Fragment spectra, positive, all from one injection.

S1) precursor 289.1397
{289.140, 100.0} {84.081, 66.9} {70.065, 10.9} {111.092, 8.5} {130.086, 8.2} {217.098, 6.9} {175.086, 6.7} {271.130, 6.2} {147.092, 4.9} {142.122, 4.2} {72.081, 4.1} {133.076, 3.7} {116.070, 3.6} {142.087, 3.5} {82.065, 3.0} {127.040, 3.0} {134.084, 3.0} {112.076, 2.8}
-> Composition C12H21N2O6+; not identified further. Estimated probability 0.97. Retention time: 1.6 min.
Peak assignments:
  289.140 C12H21N2O6+ precursor
  271.130 C12H19N2O5+
  217.098 C12H13N2O2+
  175.086 C10H11N2O+
  147.092 C9H11N2+
  142.122 C8H16NO+
  142.087 C7H12NO2+
  133.076 C8H9N2+
  130.086 C6H12NO2+
  127.040 C6H7O3+
  116.070 C5H10NO2+
  112.076 C6H10NO+
  111.092 C6H11N2+
  84.081 C5H10N+
  82.065 C5H8N+
  72.081 C4H10N+
  70.065 C4H8N+

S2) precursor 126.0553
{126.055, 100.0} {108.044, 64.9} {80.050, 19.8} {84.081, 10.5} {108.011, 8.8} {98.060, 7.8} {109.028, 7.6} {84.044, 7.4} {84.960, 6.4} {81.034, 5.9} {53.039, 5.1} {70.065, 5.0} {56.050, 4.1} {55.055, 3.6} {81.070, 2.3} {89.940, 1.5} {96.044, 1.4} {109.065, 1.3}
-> Composition C6H8NO2+; not identified further. Estimated probability 1.00. Retention time: 1.6 min.
Peak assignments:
  126.055 C6H8NO2+ precursor
  109.028 C6H5O2+
  108.044 C6H6NO+
  98.060 C5H8NO+
  84.044 C4H6NO+
  81.034 C5H5O+
  80.050 C5H6N+
  70.065 C4H8N+
  56.050 C3H6N+
  55.055 C4H7+
  53.039 C4H5+

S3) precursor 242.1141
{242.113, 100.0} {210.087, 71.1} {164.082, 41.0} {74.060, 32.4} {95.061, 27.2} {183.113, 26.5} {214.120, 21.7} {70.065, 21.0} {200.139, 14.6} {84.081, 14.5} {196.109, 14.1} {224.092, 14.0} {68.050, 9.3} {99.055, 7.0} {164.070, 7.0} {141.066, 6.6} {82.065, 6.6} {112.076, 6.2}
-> Ion C10H16N3O4+, likely [M+H]+ of C10H15N3O4; structure open. Estimated probability 0.91. Retention time: 1.6 min.
Ranked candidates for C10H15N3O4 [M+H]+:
  2-imino-3-methylene-5-(carboxy-threoninyl)pyrrolidine, C=C1CC(C(=O)NC(C(=O)O)C(C)O)NC1=N, p=0.11
  other, p=0.89
Peak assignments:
  242.113 C10H16N3O4+ precursor
  214.120 C9H16N3O3+
  210.087 C9H12N3O3+
  196.109 C9H14N3O2+
  183.113 C9H15N2O2+
  164.082 C8H10N3O+
  164.070 C9H10NO2+
  141.066 C6H9N2O2+
  112.076 C6H10NO+
  99.055 C4H7N2O+
  95.061 C5H7N2+
  84.081 C5H10N+
  82.065 C5H8N+
  74.060 C3H8NO+
  70.065 C4H8N+
  68.050 C4H6N+

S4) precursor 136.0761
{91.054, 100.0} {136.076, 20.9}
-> Composition C8H10NO+; not identified further. Estimated probability 1.00. Retention time: 1.6 min.
Peak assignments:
  136.076 C8H10NO+ precursor
  91.054 C7H7+

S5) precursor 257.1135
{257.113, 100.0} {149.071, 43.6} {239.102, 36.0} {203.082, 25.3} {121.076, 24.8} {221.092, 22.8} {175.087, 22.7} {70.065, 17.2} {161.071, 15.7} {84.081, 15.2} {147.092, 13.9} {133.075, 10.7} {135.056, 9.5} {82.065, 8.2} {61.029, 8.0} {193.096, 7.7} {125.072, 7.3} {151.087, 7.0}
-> Ion C11H17N2O5+, likely [M+H]+ of C11H16N2O5; structure open. Estimated probability 0.97. Retention time: 1.6 min.
Peak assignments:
  257.113 C11H17N2O5+ precursor
  239.102 C11H15N2O4+
  221.092 C11H13N2O3+
  203.082 C11H11N2O2+
  193.096 C10H13N2O2+
  175.087 C10H11N2O+
  161.071 C9H9N2O+
  151.087 C8H11N2O+
  149.071 C8H9N2O+
  147.092 C9H11N2+
  135.056 C7H7N2O+
  133.075 C8H9N2+
  125.072 C6H9N2O+
  121.076 C7H9N2+
  84.081 C5H10N+
  82.065 C5H8N+
  70.065 C4H8N+
  61.029 C2H5O2+

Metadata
Sample origin: Mus musculus
Mass spectrometer: Q Exactive
Sample metadata: method: Q Exactive; material: feces; strain: C57BL/6J
Study: Hyperglycemic Gut Antibiotic Resilience
MassIVE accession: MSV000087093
